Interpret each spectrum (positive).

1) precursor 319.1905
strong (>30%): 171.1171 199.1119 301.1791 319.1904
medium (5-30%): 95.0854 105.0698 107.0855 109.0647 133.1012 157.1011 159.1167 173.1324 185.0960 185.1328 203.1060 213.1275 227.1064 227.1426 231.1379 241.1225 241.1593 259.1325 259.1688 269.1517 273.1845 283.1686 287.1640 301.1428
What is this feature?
Composition C19H27O4+; not identified further. Confidence 1.00. Retention time: 8.7 min.
Assigned peaks: 95.0854 = C7H11+; 105.0698 = C8H9+; 107.0855 = C8H11+; 109.0647 = C7H9O+; 133.1012 = C10H13+; 157.1011 = C12H13+; 159.1167 = C12H15+; 171.1171 = C13H15+; 173.1324 = C13H17+; 185.0960 = C13H13O+; 185.1328 = C14H17+; 199.1119 = C14H15O+; 203.1060 = C13H15O2+; 213.1275 = C15H17O+; 227.1426 = C16H19O+ (C3H8O3 lost); 231.1379 = C15H19O2+ (C4H8O2 lost); 241.1225 = C16H17O2+ (C3H10O2 lost); 241.1593 = C17H21O+ (C2H6O3 lost); 259.1325 = C16H19O3+ (C3H8O lost); 259.1688 = C17H23O2+ (C2H4O2 lost); 273.1845 = C18H25O2+ (CH2O2 lost); 283.1686 = C19H23O2+ (2 H2O lost); 287.1640 = C18H23O3+ (CH4O lost); 301.1791 = C19H25O3+ (H2O lost); 319.1904 = C19H27O4+ precursor

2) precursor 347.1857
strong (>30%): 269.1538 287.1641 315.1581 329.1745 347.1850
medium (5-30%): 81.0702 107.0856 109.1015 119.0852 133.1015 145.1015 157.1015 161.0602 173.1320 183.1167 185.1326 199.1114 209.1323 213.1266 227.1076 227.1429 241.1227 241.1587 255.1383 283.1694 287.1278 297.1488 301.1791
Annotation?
Composition C20H27O5+; not identified further. Confidence 1.00. Retention time: 8.7 min.
Assigned peaks: 81.0702 = C6H9+; 107.0856 = C8H11+; 109.1015 = C8H13+; 119.0852 = C9H11+; 133.1015 = C10H13+; 145.1015 = C11H13+; 157.1015 = C12H13+; 161.0602 = C10H9O2+; 173.1320 = C13H17+; 183.1167 = C14H15+; 185.1326 = C14H17+; 199.1114 = C14H15O+; 209.1323 = C16H17+; 213.1266 = C15H17O+; 227.1076 = C15H15O2+; 227.1429 = C16H19O+; 241.1227 = C16H17O2+; 241.1587 = C17H21O+; 255.1383 = C17H19O2+ (C3H8O3 lost); 269.1538 = C18H21O2+ (C2H6O3 lost); 283.1694 = C19H23O2+ (CH2O2 + H2O lost); 287.1278 = C17H19O4+ (C3H8O lost); 287.1641 = C18H23O3+ (C2H4O2 lost); 297.1488 = C19H21O3+ (CH6O2 lost); 301.1791 = C19H25O3+ (CH2O2 lost); 315.1581 = C19H23O4+ (CH4O lost); 329.1745 = C20H25O4+ (H2O lost); 347.1850 = C20H27O5+ precursor

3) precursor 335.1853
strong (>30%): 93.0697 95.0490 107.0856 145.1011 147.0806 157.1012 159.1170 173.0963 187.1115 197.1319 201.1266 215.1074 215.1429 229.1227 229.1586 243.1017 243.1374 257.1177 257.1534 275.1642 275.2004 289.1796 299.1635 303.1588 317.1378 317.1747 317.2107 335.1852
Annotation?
Composition C19H27O5+; not identified further. Confidence 1.00. Retention time: 8.5 min.
Assigned peaks: 93.0697 = C7H9+; 95.0490 = C6H7O+; 107.0856 = C8H11+; 145.1011 = C11H13+; 147.0806 = C10H11O+; 157.1012 = C12H13+; 159.1170 = C12H15+; 173.0963 = C12H13O+; 187.1115 = C13H15O+; 197.1319 = C15H17+; 201.1266 = C14H17O+; 215.1074 = C14H15O2+; 215.1429 = C15H19O+; 229.1227 = C15H17O2+; 229.1586 = C16H21O+; 243.1374 = C16H19O2+ (C3H8O3 lost); 257.1177 = C16H17O3+ (C3H10O2 lost); 257.1534 = C17H21O2+ (C2H6O3 lost); 275.1642 = C17H23O3+ (C2H4O2 lost); 289.1796 = C18H25O3+ (CH2O2 lost); 299.1635 = C19H23O3+ (2 H2O lost); 303.1588 = C18H23O4+ (CH4O lost); 317.1747 = C19H25O4+ (H2O lost); 335.1852 = C19H27O5+ precursor

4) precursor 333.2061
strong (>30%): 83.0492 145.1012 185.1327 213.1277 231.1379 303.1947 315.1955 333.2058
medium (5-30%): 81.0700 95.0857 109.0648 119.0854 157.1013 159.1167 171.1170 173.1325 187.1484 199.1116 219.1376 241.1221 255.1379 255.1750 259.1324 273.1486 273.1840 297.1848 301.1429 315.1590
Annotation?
Composition C20H29O4+; not identified further. Confidence 0.99. Retention time: 8.6 min.
Assigned peaks: 81.0700 = C6H9+; 83.0492 = C5H7O+; 95.0857 = C7H11+; 109.0648 = C7H9O+; 119.0854 = C9H11+; 145.1012 = C11H13+; 157.1013 = C12H13+; 159.1167 = C12H15+; 171.1170 = C13H15+; 173.1325 = C13H17+; 185.1327 = C14H17+; 187.1484 = C14H19+; 199.1116 = C14H15O+; 213.1277 = C15H17O+; 219.1376 = C14H19O2+; 231.1379 = C15H19O2+; 255.1379 = C17H19O2+ (C3H10O2 lost); 255.1750 = C18H23O+ (C2H6O3 lost); 259.1324 = C16H19O3+ (C4H10O lost); 273.1486 = C17H21O3+ (C3H8O lost); 273.1840 = C18H25O2+ (C2H4O2 lost); 297.1848 = C20H25O2+ (2 H2O lost); 303.1947 = C19H27O3+ (CH2O lost); 315.1955 = C20H27O3+ (H2O lost); 333.2058 = C20H29O4+ precursor

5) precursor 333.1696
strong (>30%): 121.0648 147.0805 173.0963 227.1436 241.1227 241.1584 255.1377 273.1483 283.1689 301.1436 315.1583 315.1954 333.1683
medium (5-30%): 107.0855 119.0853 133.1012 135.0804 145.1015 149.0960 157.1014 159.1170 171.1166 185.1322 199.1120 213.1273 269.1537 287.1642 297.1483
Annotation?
Composition C19H25O5+; not identified further. Confidence 1.00. Retention time: 8.6 min.
Assigned peaks: 107.0855 = C8H11+; 119.0853 = C9H11+; 121.0648 = C8H9O+; 133.1012 = C10H13+; 135.0804 = C9H11O+; 145.1015 = C11H13+; 147.0805 = C10H11O+; 149.0960 = C10H13O+; 157.1014 = C12H13+; 159.1170 = C12H15+; 171.1166 = C13H15+; 173.0963 = C12H13O+; 185.1322 = C14H17+; 199.1120 = C14H15O+; 213.1273 = C15H17O+; 227.1436 = C16H19O+; 241.1227 = C16H17O2+ (C3H8O3 lost); 241.1584 = C17H21O+ (C2H4O4 lost); 255.1377 = C17H19O2+ (C2H6O3 lost); 269.1537 = C18H21O2+ (CH2O2 + H2O lost); 273.1483 = C17H21O3+ (C2H4O2 lost); 287.1642 = C18H23O3+ (CH2O2 lost); 297.1483 = C19H21O3+ (2 H2O lost); 301.1436 = C18H21O4+ (CH4O lost); 315.1583 = C19H23O4+ (H2O lost); 333.1683 = C19H25O5+ precursor

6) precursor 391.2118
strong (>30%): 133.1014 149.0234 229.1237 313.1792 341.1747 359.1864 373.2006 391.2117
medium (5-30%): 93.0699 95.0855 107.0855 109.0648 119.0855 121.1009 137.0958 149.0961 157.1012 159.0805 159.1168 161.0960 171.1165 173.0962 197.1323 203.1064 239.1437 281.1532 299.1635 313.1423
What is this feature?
Composition C22H31O6+; not identified further. Confidence 1.00. Retention time: 8.5 min.
Assigned peaks: 93.0699 = C7H9+; 95.0855 = C7H11+; 107.0855 = C8H11+; 109.0648 = C7H9O+; 119.0855 = C9H11+; 121.1009 = C9H13+; 133.1014 = C10H13+; 137.0958 = C9H13O+; 149.0234 = C8H5O3+; 149.0961 = C10H13O+; 157.1012 = C12H13+; 159.0805 = C11H11O+; 159.1168 = C12H15+; 161.0960 = C11H13O+; 171.1165 = C13H15+; 173.0962 = C12H13O+; 197.1323 = C15H17+; 203.1064 = C13H15O2+; 239.1437 = C17H19O+; 281.1532 = C19H21O2+; 299.1635 = C19H23O3+ (C3H8O3 lost); 313.1423 = C19H21O4+ (C3H10O2 lost); 313.1792 = C20H25O3+ (C2H6O3 lost); 341.1747 = C21H25O4+ (CH6O2 lost); 359.1864 = C21H27O5+ (CH4O lost); 373.2006 = C22H29O5+ (H2O lost); 391.2117 = C22H31O6+ precursor

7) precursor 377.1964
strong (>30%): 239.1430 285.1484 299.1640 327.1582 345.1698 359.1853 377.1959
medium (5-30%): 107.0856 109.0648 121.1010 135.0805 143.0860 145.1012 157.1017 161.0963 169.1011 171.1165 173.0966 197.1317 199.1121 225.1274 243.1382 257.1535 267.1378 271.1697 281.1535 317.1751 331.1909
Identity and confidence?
C21H29O6+; most likely C21H28O6 as [M+H]+. No structure assigned. Class: Prenol lipids. Confidence 0.86. Retention time: 8.7 min.
Assigned peaks: 107.0856 = C8H11+; 109.0648 = C7H9O+; 121.1010 = C9H13+; 135.0805 = C9H11O+; 143.0860 = C11H11+; 145.1012 = C11H13+; 157.1017 = C12H13+; 161.0963 = C11H13O+; 169.1011 = C13H13+; 171.1165 = C13H15+; 173.0966 = C12H13O+; 197.1317 = C15H17+; 199.1121 = C14H15O+; 225.1274 = C16H17O+; 239.1430 = C17H19O+; 243.1382 = C16H19O2+; 257.1535 = C17H21O2+; 267.1378 = C18H19O2+; 271.1697 = C18H23O2+; 281.1535 = C19H21O2+ (C2H8O4 lost); 285.1484 = C18H21O3+ (C3H8O3 lost); 299.1640 = C19H23O3+ (C2H6O3 lost); 317.1751 = C19H25O4+ (C2H4O2 lost); 327.1582 = C20H23O4+ (CH6O2 lost); 331.1909 = C20H27O4+ (CH2O2 lost); 345.1698 = C20H25O5+ (CH4O lost); 359.1853 = C21H27O5+ (H2O lost); 377.1959 = C21H29O6+ precursor

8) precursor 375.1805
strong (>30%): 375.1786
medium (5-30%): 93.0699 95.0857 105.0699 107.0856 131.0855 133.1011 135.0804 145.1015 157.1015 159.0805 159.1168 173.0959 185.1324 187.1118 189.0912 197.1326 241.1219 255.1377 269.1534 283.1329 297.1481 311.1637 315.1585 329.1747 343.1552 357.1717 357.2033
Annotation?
Composition C21H27O6+; not identified further. Confidence 0.99. Retention time: 8.7 min.
Assigned peaks: 93.0699 = C7H9+; 95.0857 = C7H11+; 105.0699 = C8H9+; 107.0856 = C8H11+; 131.0855 = C10H11+; 133.1011 = C10H13+; 135.0804 = C9H11O+; 145.1015 = C11H13+; 157.1015 = C12H13+; 159.0805 = C11H11O+; 159.1168 = C12H15+; 173.0959 = C12H13O+; 185.1324 = C14H17+; 187.1118 = C13H15O+; 189.0912 = C12H13O2+; 197.1326 = C15H17+; 241.1219 = C16H17O2+; 255.1377 = C17H19O2+; 269.1534 = C18H21O2+; 283.1329 = C18H19O3+ (C3H8O3 lost); 297.1481 = C19H21O3+ (C2H6O3 lost); 311.1637 = C20H23O3+ (CH2O2 + H2O lost); 315.1585 = C19H23O4+ (C2H4O2 lost); 329.1747 = C20H25O4+ (CH2O2 lost); 343.1552 = C20H23O5+ (CH4O lost); 375.1786 = C21H27O6+ precursor

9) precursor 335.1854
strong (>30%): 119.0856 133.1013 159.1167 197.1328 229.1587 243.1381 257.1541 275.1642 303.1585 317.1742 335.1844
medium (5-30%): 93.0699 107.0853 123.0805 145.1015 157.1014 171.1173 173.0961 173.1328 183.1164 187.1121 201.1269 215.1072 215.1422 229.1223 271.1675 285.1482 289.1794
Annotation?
Composition C19H27O5+; not identified further. Confidence 1.00. Retention time: 8.7 min.
Assigned peaks: 93.0699 = C7H9+; 107.0853 = C8H11+; 119.0856 = C9H11+; 123.0805 = C8H11O+; 133.1013 = C10H13+; 145.1015 = C11H13+; 157.1014 = C12H13+; 159.1167 = C12H15+; 171.1173 = C13H15+; 173.0961 = C12H13O+; 173.1328 = C13H17+; 183.1164 = C14H15+; 187.1121 = C13H15O+; 197.1328 = C15H17+; 201.1269 = C14H17O+; 215.1072 = C14H15O2+; 215.1422 = C15H19O+; 229.1223 = C15H17O2+; 229.1587 = C16H21O+; 243.1381 = C16H19O2+ (C3H8O3 lost); 257.1541 = C17H21O2+ (C2H6O3 lost); 275.1642 = C17H23O3+ (C2H4O2 lost); 285.1482 = C18H21O3+ (CH6O2 lost); 289.1794 = C18H25O3+ (CH2O2 lost); 303.1585 = C18H23O4+ (CH4O lost); 317.1742 = C19H25O4+ (H2O lost); 335.1844 = C19H27O5+ precursor

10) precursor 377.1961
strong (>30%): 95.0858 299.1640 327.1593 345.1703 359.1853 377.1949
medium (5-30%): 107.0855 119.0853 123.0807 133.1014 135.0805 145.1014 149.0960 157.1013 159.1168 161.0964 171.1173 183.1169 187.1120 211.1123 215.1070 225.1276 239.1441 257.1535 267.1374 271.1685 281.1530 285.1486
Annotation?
Composition C21H29O6+; not identified further. Class: Prenol lipids. Confidence 1.00. Retention time: 8.5 min.
Assigned peaks: 95.0858 = C7H11+; 107.0855 = C8H11+; 119.0853 = C9H11+; 123.0807 = C8H11O+; 133.1014 = C10H13+; 135.0805 = C9H11O+; 145.1014 = C11H13+; 149.0960 = C10H13O+; 157.1013 = C12H13+; 159.1168 = C12H15+; 161.0964 = C11H13O+; 171.1173 = C13H15+; 183.1169 = C14H15+; 187.1120 = C13H15O+; 211.1123 = C15H15O+; 215.1070 = C14H15O2+; 225.1276 = C16H17O+; 239.1441 = C17H19O+; 257.1535 = C17H21O2+; 267.1374 = C18H19O2+; 271.1685 = C18H23O2+; 281.1530 = C19H21O2+ (C2H8O4 lost); 285.1486 = C18H21O3+ (C3H8O3 lost); 299.1640 = C19H23O3+ (C2H6O3 lost); 327.1593 = C20H23O4+ (CH6O2 lost); 345.1703 = C20H25O5+ (CH4O lost); 359.1853 = C21H27O5+ (H2O lost); 377.1949 = C21H29O6+ precursor

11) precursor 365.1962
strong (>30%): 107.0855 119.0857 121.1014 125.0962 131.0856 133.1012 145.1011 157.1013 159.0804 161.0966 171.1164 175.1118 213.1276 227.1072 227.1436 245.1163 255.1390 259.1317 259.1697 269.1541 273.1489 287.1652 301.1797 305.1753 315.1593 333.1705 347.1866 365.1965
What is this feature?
C20H29O6+; most likely C20H28O6 as [M+H]+. No structure assigned. Confidence 0.71. Retention time: 8.6 min.
Assigned peaks: 107.0855 = C8H11+; 119.0857 = C9H11+; 121.1014 = C9H13+; 125.0962 = C8H13O+; 131.0856 = C10H11+; 133.1012 = C10H13+; 145.1011 = C11H13+; 157.1013 = C12H13+; 159.0804 = C11H11O+; 161.0966 = C11H13O+; 171.1164 = C13H15+; 175.1118 = C12H15O+; 213.1276 = C15H17O+; 227.1436 = C16H19O+; 245.1163 = C15H17O3+; 255.1390 = C17H19O2+; 259.1697 = C17H23O2+; 269.1541 = C18H21O2+ (C2H8O4 lost); 273.1489 = C17H21O3+ (C3H8O3 lost); 287.1652 = C18H23O3+ (C2H6O3 lost); 301.1797 = C19H25O3+ (CH2O2 + H2O lost); 305.1753 = C18H25O4+ (C2H4O2 lost); 315.1593 = C19H23O4+ (CH6O2 lost); 333.1705 = C19H25O5+ (CH4O lost); 347.1866 = C20H27O5+ (H2O lost); 365.1965 = C20H29O6+ precursor

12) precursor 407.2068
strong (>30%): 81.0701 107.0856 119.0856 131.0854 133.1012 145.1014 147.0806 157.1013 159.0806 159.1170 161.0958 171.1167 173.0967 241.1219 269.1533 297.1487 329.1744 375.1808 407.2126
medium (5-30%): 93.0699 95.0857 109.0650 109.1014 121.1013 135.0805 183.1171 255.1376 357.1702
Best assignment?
No annotation. Retention time: 8.8 min.

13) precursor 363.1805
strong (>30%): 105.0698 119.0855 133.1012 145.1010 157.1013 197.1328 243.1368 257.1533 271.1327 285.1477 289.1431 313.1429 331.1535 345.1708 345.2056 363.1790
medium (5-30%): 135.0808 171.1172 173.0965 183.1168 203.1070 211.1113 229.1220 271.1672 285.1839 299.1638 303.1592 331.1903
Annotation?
C20H27O6+; most likely C20H26O6 as [M+H]+. No structure assigned. Confidence 0.86. Retention time: 8.6 min.
Assigned peaks: 105.0698 = C8H9+; 119.0855 = C9H11+; 133.1012 = C10H13+; 135.0808 = C9H11O+; 145.1010 = C11H13+; 157.1013 = C12H13+; 171.1172 = C13H15+; 173.0965 = C12H13O+; 183.1168 = C14H15+; 197.1328 = C15H17+; 203.1070 = C13H15O2+; 211.1113 = C15H15O+; 229.1220 = C15H17O2+; 257.1533 = C17H21O2+; 271.1327 = C17H19O3+ (C3H8O3 lost); 285.1477 = C18H21O3+ (C2H6O3 lost); 285.1839 = C19H25O2+ (CH2O4 lost); 289.1431 = C17H21O4+ (C3H6O2 lost); 299.1638 = C19H23O3+ (CH2O2 + H2O lost); 303.1592 = C18H23O4+ (C2H4O2 lost); 313.1429 = C19H21O4+ (CH6O2 lost); 331.1535 = C19H23O5+ (CH4O lost); 345.1708 = C20H25O5+ (H2O lost); 363.1790 = C20H27O6+ precursor

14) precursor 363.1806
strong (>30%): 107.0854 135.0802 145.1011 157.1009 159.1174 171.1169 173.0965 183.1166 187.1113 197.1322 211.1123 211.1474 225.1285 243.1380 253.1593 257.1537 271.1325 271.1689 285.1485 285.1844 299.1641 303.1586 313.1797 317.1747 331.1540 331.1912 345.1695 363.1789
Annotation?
C20H27O6+; most likely C20H26O6 as [M+H]+. No structure assigned. Confidence 0.85. Retention time: 8.8 min.
Assigned peaks: 107.0854 = C8H11+; 135.0802 = C9H11O+; 145.1011 = C11H13+; 157.1009 = C12H13+; 159.1174 = C12H15+; 171.1169 = C13H15+; 173.0965 = C12H13O+; 183.1166 = C14H15+; 187.1113 = C13H15O+; 197.1322 = C15H17+; 211.1123 = C15H15O+; 211.1474 = C16H19+; 243.1380 = C16H19O2+; 253.1593 = C18H21O+; 257.1537 = C17H21O2+; 271.1325 = C17H19O3+ (C3H8O3 lost); 271.1689 = C18H23O2+ (C2H4O4 lost); 285.1485 = C18H21O3+ (C2H6O3 lost); 285.1844 = C19H25O2+ (CH2O4 lost); 299.1641 = C19H23O3+ (CH2O2 + H2O lost); 303.1586 = C18H23O4+ (C2H4O2 lost); 317.1747 = C19H25O4+ (CH2O2 lost); 331.1540 = C19H23O5+ (CH4O lost); 345.1695 = C20H25O5+ (H2O lost); 363.1789 = C20H27O6+ precursor

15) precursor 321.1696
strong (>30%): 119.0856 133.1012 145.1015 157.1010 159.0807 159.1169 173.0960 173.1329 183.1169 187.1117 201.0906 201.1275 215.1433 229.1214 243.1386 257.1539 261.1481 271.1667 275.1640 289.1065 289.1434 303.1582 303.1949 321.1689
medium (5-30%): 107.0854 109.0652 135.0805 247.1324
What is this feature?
C18H25O5+; most likely C18H24O5 as [M+H]+. No structure assigned. Confidence 0.86. Retention time: 8.6 min.
Assigned peaks: 107.0854 = C8H11+; 109.0652 = C7H9O+; 119.0856 = C9H11+; 133.1012 = C10H13+; 135.0805 = C9H11O+; 145.1015 = C11H13+; 157.1010 = C12H13+; 159.0807 = C11H11O+; 159.1169 = C12H15+; 173.0960 = C12H13O+; 173.1329 = C13H17+; 183.1169 = C14H15+; 187.1117 = C13H15O+; 201.0906 = C13H13O2+; 201.1275 = C14H17O+; 215.1433 = C15H19O+; 243.1386 = C16H19O2+ (C2H6O3 lost); 247.1324 = C15H19O3+ (C3H6O2 lost); 257.1539 = C17H21O2+ (CH2O2 + H2O lost); 261.1481 = C16H21O3+ (C2H4O2 lost); 275.1640 = C17H23O3+ (CH2O2 lost); 289.1434 = C17H21O4+ (CH4O lost); 303.1582 = C18H23O4+ (H2O lost); 321.1689 = C18H25O5+ precursor

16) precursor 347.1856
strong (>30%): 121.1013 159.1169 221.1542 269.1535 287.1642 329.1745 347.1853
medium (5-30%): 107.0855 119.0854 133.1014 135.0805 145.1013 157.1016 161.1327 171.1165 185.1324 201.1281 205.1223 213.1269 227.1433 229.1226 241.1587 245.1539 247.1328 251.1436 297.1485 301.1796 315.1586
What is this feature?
Composition C20H27O5+; not identified further. Confidence 1.00. Retention time: 8.6 min.
Assigned peaks: 107.0855 = C8H11+; 119.0854 = C9H11+; 121.1013 = C9H13+; 133.1014 = C10H13+; 135.0805 = C9H11O+; 145.1013 = C11H13+; 157.1016 = C12H13+; 159.1169 = C12H15+; 161.1327 = C12H17+; 171.1165 = C13H15+; 185.1324 = C14H17+; 201.1281 = C14H17O+; 205.1223 = C13H17O2+; 213.1269 = C15H17O+; 221.1542 = C14H21O2+; 227.1433 = C16H19O+; 229.1226 = C15H17O2+; 241.1587 = C17H21O+; 245.1539 = C16H21O2+; 247.1328 = C15H19O3+; 251.1436 = C18H19O+ (C2H8O4 lost); 269.1535 = C18H21O2+ (C2H6O3 lost); 287.1642 = C18H23O3+ (C2H4O2 lost); 297.1485 = C19H21O3+ (CH6O2 lost); 301.1796 = C19H25O3+ (CH2O2 lost); 315.1586 = C19H23O4+ (CH4O lost); 329.1745 = C20H25O4+ (H2O lost); 347.1853 = C20H27O5+ precursor

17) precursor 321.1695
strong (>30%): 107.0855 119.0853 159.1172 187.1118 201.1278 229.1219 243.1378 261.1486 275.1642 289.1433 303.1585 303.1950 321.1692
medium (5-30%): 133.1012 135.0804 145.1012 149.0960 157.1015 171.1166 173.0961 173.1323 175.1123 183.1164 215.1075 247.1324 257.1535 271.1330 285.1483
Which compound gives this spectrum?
C18H25O5+; most likely C18H24O5 as [M+H]+. No structure assigned. Confidence 0.88. Retention time: 8.5 min.
Assigned peaks: 107.0855 = C8H11+; 119.0853 = C9H11+; 133.1012 = C10H13+; 135.0804 = C9H11O+; 145.1012 = C11H13+; 149.0960 = C10H13O+; 157.1015 = C12H13+; 159.1172 = C12H15+; 171.1166 = C13H15+; 173.0961 = C12H13O+; 173.1323 = C13H17+; 175.1123 = C12H15O+; 183.1164 = C14H15+; 187.1118 = C13H15O+; 201.1278 = C14H17O+; 215.1075 = C14H15O2+; 229.1219 = C15H17O2+ (C3H8O3 lost); 243.1378 = C16H19O2+ (C2H6O3 lost); 247.1324 = C15H19O3+ (C3H6O2 lost); 257.1535 = C17H21O2+ (CH2O2 + H2O lost); 261.1486 = C16H21O3+ (C2H4O2 lost); 271.1330 = C17H19O3+ (CH6O2 lost); 275.1642 = C17H23O3+ (CH2O2 lost); 285.1483 = C18H21O3+ (2 H2O lost); 289.1433 = C17H21O4+ (CH4O lost); 303.1585 = C18H23O4+ (H2O lost); 321.1692 = C18H25O5+ precursor

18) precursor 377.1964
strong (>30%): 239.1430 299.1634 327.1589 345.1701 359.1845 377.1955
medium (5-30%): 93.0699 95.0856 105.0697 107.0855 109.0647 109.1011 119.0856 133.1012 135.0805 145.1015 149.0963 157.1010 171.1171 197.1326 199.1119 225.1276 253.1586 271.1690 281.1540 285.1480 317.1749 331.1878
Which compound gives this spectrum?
C21H29O6+; most likely C21H28O6 as [M+H]+. No structure assigned. Class: Prenol lipids. Confidence 0.86. Retention time: 8.8 min.
Assigned peaks: 93.0699 = C7H9+; 95.0856 = C7H11+; 105.0697 = C8H9+; 107.0855 = C8H11+; 109.0647 = C7H9O+; 109.1011 = C8H13+; 119.0856 = C9H11+; 133.1012 = C10H13+; 135.0805 = C9H11O+; 145.1015 = C11H13+; 149.0963 = C10H13O+; 157.1010 = C12H13+; 171.1171 = C13H15+; 197.1326 = C15H17+; 199.1119 = C14H15O+; 225.1276 = C16H17O+; 239.1430 = C17H19O+; 253.1586 = C18H21O+; 271.1690 = C18H23O2+; 281.1540 = C19H21O2+ (C2H8O4 lost); 285.1480 = C18H21O3+ (C3H8O3 lost); 299.1634 = C19H23O3+ (C2H6O3 lost); 317.1749 = C19H25O4+ (C2H4O2 lost); 327.1589 = C20H23O4+ (CH6O2 lost); 345.1701 = C20H25O5+ (CH4O lost); 359.1845 = C21H27O5+ (H2O lost); 377.1955 = C21H29O6+ precursor

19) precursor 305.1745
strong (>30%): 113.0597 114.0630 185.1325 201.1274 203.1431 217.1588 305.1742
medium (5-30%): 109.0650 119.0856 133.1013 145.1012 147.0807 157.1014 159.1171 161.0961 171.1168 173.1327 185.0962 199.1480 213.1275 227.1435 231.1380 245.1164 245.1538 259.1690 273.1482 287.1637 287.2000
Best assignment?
Composition C18H25O4+; not identified further. Confidence 0.99. Retention time: 8.6 min.
Assigned peaks: 109.0650 = C7H9O+; 113.0597 = C6H9O2+; 119.0856 = C9H11+; 133.1013 = C10H13+; 145.1012 = C11H13+; 147.0807 = C10H11O+; 157.1014 = C12H13+; 159.1171 = C12H15+; 161.0961 = C11H13O+; 171.1168 = C13H15+; 173.1327 = C13H17+; 185.0962 = C13H13O+; 185.1325 = C14H17+; 199.1480 = C15H19+; 201.1274 = C14H17O+; 203.1431 = C14H19O+; 213.1275 = C15H17O+ (C3H8O3 lost); 217.1588 = C15H21O+ (C3H4O3 lost); 227.1435 = C16H19O+ (C2H6O3 lost); 231.1380 = C15H19O2+ (C3H6O2 lost); 245.1164 = C15H17O3+ (C3H8O lost); 245.1538 = C16H21O2+ (C2H4O2 lost); 259.1690 = C17H23O2+ (CH2O2 lost); 273.1482 = C17H21O3+ (CH4O lost); 287.1637 = C18H23O3+ (H2O lost); 305.1742 = C18H25O4+ precursor

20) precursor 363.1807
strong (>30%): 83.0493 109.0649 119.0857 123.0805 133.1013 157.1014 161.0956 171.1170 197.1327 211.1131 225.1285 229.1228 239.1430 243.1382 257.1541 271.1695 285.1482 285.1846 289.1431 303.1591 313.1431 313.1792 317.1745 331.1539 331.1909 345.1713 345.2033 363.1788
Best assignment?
C20H27O6+; most likely C20H26O6 as [M+H]+. No structure assigned. Confidence 0.85. Retention time: 8.7 min.
Assigned peaks: 83.0493 = C5H7O+; 109.0649 = C7H9O+; 119.0857 = C9H11+; 123.0805 = C8H11O+; 133.1013 = C10H13+; 157.1014 = C12H13+; 161.0956 = C11H13O+; 171.1170 = C13H15+; 197.1327 = C15H17+; 225.1285 = C16H17O+; 229.1228 = C15H17O2+; 239.1430 = C17H19O+; 243.1382 = C16H19O2+; 257.1541 = C17H21O2+; 271.1695 = C18H23O2+ (C2H4O4 lost); 285.1482 = C18H21O3+ (C2H6O3 lost); 285.1846 = C19H25O2+ (CH2O4 lost); 289.1431 = C17H21O4+ (C3H6O2 lost); 303.1591 = C18H23O4+ (C2H4O2 lost); 313.1431 = C19H21O4+ (CH6O2 lost); 317.1745 = C19H25O4+ (CH2O2 lost); 331.1539 = C19H23O5+ (CH4O lost); 363.1788 = C20H27O6+ precursor

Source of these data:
Source given for the study: environmental samples
Mass spectrometer: Q Exactive
Extract: solid phase extraction (PPL), methanol
Method: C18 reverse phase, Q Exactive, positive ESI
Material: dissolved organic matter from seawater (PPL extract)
Study: Lab ETNP 2017 and 2018
